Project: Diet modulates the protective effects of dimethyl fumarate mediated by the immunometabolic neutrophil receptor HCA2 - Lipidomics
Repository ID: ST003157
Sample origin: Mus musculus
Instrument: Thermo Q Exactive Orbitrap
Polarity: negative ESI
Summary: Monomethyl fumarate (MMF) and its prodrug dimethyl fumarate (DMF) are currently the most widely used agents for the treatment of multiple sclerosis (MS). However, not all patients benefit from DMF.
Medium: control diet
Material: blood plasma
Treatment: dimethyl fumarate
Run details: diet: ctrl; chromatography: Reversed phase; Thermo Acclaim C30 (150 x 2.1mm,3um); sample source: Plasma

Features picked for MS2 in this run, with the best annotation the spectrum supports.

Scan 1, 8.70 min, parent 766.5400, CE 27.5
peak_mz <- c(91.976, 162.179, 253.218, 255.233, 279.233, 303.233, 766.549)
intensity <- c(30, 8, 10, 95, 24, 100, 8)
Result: Main product ions: 303.233 C20H31O2-, 279.233 C18H31O2-, 255.233 C16H31O2-. C43H77NO8P-; most likely C43H78NO8P as [M-H]-. No structure assigned. Confidence 0.98.

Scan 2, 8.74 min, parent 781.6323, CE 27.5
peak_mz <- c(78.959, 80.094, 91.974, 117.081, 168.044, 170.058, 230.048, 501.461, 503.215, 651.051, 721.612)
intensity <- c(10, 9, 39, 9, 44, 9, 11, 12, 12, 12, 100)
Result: No confident match or formula.

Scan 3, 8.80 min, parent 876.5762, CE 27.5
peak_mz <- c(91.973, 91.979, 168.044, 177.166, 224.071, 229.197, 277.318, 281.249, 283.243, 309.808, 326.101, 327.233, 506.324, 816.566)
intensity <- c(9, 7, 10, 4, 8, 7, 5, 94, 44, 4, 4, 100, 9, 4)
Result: Composition C49H83NO10P-; not identified further. Likely class: Glycerophospholipids. Confidence 1.00.

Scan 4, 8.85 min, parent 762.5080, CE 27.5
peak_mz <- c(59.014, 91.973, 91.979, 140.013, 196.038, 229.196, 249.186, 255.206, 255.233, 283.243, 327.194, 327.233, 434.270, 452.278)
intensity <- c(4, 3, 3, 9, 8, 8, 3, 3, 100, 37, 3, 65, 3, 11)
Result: PE 16:0_22:6, C43H74NO8P, [M-H]-; phosphatidylethanolamine by its class-specific fragments. Chain lengths come from the fragments; sn-positions and double-bond positions are open.

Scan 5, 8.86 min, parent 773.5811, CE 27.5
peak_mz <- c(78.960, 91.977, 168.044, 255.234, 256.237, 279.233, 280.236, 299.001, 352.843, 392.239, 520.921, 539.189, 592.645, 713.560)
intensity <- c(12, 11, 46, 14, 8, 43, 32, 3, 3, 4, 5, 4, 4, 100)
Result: Fragment formulas: 713.560 C40H78N2O6P-, 279.233 C18H31O2-, 168.044 C4H11NO4P-. sphingomyelin; SM 36:2;O2; C41H81N2O6P; [M+HCOO]-.

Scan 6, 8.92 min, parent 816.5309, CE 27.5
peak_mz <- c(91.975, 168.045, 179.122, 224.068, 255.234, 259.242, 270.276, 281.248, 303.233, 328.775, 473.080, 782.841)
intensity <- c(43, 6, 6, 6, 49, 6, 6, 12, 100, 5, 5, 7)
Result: Unassigned.

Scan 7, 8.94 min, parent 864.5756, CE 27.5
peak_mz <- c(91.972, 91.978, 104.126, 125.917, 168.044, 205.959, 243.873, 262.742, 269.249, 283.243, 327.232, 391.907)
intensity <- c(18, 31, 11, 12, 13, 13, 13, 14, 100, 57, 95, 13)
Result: Fragment formulas: 283.243 C21H31-, 269.249 C17H33O2-, 168.044 C4H11NO4P-. Ion formula probably C48H83NO10P-.

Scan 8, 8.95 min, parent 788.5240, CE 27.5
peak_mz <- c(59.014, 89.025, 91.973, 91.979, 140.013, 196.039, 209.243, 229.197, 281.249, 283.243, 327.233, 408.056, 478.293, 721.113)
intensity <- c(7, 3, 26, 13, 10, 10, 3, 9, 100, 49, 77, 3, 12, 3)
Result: Peaks explained: 478.293 C23H45NO7P-, 283.243 C21H31-, 281.249 C18H33O2-, 229.197 C17H25-, 196.039 C5H11NO5P-, 140.013 C2H7NO4P-. Lipid: PE 18:1_22:6 (C45H76NO8P, [M-H]-).

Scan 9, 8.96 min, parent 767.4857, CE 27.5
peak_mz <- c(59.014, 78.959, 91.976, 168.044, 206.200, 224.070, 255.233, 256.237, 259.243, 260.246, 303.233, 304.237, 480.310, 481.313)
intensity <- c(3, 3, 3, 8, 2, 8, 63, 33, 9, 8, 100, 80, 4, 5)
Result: C42H72O10P-; most likely C42H73O10P as [M-H]-. No structure assigned. Likely class: Glycerophospholipids. Confidence 0.97.

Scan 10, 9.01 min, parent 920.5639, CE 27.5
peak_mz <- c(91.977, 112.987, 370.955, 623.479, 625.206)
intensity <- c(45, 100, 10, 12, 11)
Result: Composition C48H84NNaO12P-; not identified further. This ion alone may not settle the call. Confidence 0.94.

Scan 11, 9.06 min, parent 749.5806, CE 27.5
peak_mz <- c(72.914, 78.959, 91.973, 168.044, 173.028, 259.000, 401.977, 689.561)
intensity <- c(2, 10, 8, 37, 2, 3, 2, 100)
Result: Assigned ions: 689.561 C38H78N2O6P-, 168.044 C4H11NO4P-, 78.959 O3P-. Lipid: SM 34:0;O2 (C39H81N2O6P, [M+HCOO]-).

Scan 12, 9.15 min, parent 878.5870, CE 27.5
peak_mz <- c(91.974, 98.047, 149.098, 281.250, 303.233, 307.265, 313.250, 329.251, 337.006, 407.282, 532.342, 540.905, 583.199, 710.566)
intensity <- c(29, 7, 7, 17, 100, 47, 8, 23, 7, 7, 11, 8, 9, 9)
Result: Composition C49H85NO10P-; not identified further. Likely class: Glycerophospholipids. Confidence 0.97.

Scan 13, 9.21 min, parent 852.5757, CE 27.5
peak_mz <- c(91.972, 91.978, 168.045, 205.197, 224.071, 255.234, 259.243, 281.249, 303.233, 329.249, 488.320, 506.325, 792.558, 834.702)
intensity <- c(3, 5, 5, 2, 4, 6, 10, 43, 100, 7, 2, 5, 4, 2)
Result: Lipid: PC 18:1_20:4 (C46H82NO8P, [M+HCOO]-). Chain lengths come from the fragments; sn-positions and double-bond positions are open.

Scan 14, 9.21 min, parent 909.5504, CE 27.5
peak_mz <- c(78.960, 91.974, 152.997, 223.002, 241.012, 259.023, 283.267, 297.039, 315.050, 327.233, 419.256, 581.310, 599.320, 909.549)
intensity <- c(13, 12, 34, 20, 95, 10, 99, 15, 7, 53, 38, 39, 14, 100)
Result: Fragments: 581.310 C27H50O11P-, 419.256 C21H40O6P-, 283.267 C18H35O2-, 241.012 C6H10O8P-. phosphatidylinositol; PI 18:0_22:6; C49H83O13P; [M-H]-. Chain lengths come from the fragments; sn-positions and double-bond positions are open.

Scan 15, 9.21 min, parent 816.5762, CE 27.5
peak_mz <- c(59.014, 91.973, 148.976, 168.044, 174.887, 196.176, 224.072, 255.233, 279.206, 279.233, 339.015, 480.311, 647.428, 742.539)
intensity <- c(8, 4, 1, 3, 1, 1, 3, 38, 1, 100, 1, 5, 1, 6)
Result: Level 3: PC 16:0_18:2 | C42H80NO8P | [M+CH3COO]-.

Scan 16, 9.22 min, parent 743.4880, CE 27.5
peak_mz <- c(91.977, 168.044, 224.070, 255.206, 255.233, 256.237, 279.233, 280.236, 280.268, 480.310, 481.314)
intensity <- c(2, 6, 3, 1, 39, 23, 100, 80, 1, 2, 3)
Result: Fragments: 279.233 C18H31O2-, 255.233 C16H31O2-. C40H72O10P-; most likely C40H73O10P as [M-H]-. No structure assigned. Likely class: Glycerophospholipids. Confidence 0.97.

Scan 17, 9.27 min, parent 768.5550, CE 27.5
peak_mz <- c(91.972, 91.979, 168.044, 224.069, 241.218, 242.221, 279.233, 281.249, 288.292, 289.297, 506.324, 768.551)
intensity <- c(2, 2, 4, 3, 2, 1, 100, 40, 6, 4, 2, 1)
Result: Assigned ions: 288.292 C17H38NO2-, 281.249 C18H33O2-, 279.233 C18H31O2-. C43H79NO8P-; most likely C43H80NO8P as [M-H]-. No structure assigned. Likely class: Glycerophospholipids. Confidence 0.99.
Candidates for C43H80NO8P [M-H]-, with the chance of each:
  14% PE-NMe2(18:2(9Z,12Z)/18:1(9Z)), CCCCCC=CCC=CCCCCCCCC(=O)OCC(COP(=O)(O)OCCN(C)C)OC(=O)CCCCCCCC=CCCCCCCCC
  3% PE-NMe2(18:1(9Z)/18:2(9Z,12Z)), CCCCCC=CCC=CCCCCCCCC(=O)OC(COC(=O)CCCCCCCC=CCCCCCCCC)COP(=O)(O)OCCN(C)C
  83% not listed

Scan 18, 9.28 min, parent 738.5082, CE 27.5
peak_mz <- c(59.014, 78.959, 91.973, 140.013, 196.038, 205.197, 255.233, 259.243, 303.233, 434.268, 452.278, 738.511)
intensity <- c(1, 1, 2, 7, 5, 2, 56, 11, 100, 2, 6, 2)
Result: Fragment formulas: 303.233 C20H31O2-, 259.243 C19H31-, 255.233 C16H31O2-, 140.013 C2H7NO4P-. phosphatidylethanolamine; PE 16:0_20:4; C41H74NO8P; [M-H]-.

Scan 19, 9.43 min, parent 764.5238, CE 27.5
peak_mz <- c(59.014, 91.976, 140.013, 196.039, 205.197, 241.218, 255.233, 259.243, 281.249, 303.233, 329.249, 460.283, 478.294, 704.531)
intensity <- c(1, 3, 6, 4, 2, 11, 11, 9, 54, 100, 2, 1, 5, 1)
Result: PE 18:1_20:4, C43H76NO8P, [M-H]-; phosphatidylethanolamine by its class-specific fragments.

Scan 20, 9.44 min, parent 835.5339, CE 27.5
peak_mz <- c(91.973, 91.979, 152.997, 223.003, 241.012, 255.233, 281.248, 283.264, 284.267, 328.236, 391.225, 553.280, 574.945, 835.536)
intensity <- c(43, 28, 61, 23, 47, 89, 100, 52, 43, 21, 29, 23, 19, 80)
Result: Level 3: PI 16:0_18:1 | C43H81O13P | [M-H]-. Chain lengths come from the fragments; sn-positions and double-bond positions are open.

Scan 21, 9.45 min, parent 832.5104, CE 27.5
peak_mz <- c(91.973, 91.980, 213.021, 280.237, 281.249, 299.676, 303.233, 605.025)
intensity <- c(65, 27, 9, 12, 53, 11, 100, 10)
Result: [M-H+HCOONa]- of PE 38:5, C43H76NO8P. This ion alone may not settle the call. Confidence 0.92.

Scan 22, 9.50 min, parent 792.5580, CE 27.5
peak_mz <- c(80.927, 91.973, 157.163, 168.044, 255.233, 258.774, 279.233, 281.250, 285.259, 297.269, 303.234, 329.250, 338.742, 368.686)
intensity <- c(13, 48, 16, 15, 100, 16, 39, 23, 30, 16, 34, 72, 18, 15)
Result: Fragment formulas: 329.250 C22H33O2-, 303.234 C20H31O2-, 279.233 C18H31O2-, 255.233 C16H31O2-. C45H79NO8P-; most likely C45H80NO8P as [M-H]-. No structure assigned. Likely class: Glycerophospholipids. Confidence 0.96.
Candidates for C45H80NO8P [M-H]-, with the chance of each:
  21% PE-NMe2(16:0/22:5(4Z,7Z,10Z,13Z,16Z)), CCCCCC=CCC=CCC=CCC=CCC=CCCC(=O)OC(COC(=O)CCCCCCCCCCCCCCC)COP(=O)(O)OCCN(C)C
  15% PE-NMe2(22:5(4Z,7Z,10Z,13Z,16Z)/16:0), CCCCCC=CCC=CCC=CCC=CCC=CCCC(=O)OCC(COP(=O)(O)OCCN(C)C)OC(=O)CCCCCCCCCCCCCCC
  6% PE-NMe2(20:4(5Z,8Z,11Z,14Z)/18:1(11Z)), CCCCCC=CCC=CCC=CCC=CCCCC(=O)OCC(COP(=O)(O)OCCN(C)C)OC(=O)CCCCCCCCCC=CCCCCCC
  4% PE-NMe2(18:1(9Z)/20:4(8Z,11Z,14Z,17Z)), CCC=CCC=CCC=CCC=CCCCCCCC(=O)OC(COC(=O)CCCCCCCC=CCCCCCCCC)COP(=O)(O)OCCN(C)C
  54% not listed

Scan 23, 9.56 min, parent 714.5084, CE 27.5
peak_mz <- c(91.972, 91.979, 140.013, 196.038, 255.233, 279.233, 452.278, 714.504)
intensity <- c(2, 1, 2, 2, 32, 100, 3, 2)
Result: Peaks explained: 279.233 C18H31O2-, 255.233 C16H31O2-. Lipid: PE 16:0_18:2 (C39H74NO8P, [M-H]-).

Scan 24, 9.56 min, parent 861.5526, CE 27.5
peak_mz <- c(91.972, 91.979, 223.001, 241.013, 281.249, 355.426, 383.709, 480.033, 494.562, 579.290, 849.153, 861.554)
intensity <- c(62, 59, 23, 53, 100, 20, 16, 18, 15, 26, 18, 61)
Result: Fragments: 281.249 C18H33O2-, 241.013 C6H10O8P-, 223.001 C6H8O7P-. Head-group and chain ions give phosphatidylinositol: PI 18:1_18:1, C45H83O13P, [M-H]-.

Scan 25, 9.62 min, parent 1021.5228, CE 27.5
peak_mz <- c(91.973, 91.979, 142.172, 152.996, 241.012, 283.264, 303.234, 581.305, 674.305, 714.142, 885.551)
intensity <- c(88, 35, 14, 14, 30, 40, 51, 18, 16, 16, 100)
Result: No annotation.

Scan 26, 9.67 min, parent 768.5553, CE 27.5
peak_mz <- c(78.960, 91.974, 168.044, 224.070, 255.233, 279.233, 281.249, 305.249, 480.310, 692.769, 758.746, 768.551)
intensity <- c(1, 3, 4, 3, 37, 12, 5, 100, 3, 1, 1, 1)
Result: [M-H]- of PE 38:3, C43H80NO8P. Confidence 0.96.

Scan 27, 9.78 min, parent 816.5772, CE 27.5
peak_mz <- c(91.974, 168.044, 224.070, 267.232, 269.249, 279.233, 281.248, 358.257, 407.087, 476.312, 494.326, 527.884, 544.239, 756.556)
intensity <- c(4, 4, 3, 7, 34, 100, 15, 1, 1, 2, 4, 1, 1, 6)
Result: Fragments: 281.248 C18H33O2-, 279.233 C18H31O2-, 269.249 C17H33O2-, 267.232 C17H31O2-. [M+HCOO]- of PC 17:0_18:2, C43H82NO8P (rule-based lipid annotation).

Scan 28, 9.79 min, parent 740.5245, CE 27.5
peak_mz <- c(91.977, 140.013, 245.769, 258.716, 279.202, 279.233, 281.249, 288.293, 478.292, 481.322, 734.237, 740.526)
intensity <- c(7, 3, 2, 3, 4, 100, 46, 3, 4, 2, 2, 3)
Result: Assigned ions: 281.249 C18H33O2-, 279.233 C18H31O2-. phosphatidylethanolamine; PE 18:1_18:2; C41H76NO8P; [M-H]-.

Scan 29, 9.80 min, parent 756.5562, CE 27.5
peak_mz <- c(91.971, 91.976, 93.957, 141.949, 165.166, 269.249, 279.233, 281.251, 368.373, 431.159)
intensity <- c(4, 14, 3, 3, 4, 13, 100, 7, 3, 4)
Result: Peaks explained: 281.251 C18H33O2-, 279.233 C18H31O2-, 269.249 C17H33O2-. C42H79NO8P-; most likely C42H80NO8P as [M-H]-. No structure assigned. Likely class: Glycerophospholipids. Confidence 0.96.

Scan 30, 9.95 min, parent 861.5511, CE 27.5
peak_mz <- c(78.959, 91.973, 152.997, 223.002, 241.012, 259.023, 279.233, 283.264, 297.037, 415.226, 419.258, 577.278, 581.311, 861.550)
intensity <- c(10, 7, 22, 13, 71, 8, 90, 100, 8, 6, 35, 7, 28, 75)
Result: Peaks explained: 581.311 C27H50O11P-, 283.264 C18H35O2-, 279.233 C18H31O2-, 241.012 C6H10O8P-. phosphatidylinositol; PI 18:0_18:2; C45H83O13P; [M-H]-.

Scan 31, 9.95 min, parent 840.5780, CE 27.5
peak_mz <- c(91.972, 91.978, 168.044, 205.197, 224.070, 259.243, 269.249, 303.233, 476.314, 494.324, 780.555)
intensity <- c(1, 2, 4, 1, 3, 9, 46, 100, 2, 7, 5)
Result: phosphatidylcholine; PC 17:0_20:4; C45H82NO8P; [M+HCOO]-.

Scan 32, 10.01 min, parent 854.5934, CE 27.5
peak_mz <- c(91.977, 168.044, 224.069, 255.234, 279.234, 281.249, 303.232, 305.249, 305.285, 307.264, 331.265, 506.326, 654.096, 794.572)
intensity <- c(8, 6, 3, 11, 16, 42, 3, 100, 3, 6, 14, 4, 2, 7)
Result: phosphatidylcholine; PC 18:1_20:3; C46H84NO8P; [M+HCOO]-. Double-bond positions are not determined.

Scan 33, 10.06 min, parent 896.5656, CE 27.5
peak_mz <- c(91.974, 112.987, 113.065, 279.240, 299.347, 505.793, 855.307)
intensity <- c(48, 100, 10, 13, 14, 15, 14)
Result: No annotation.
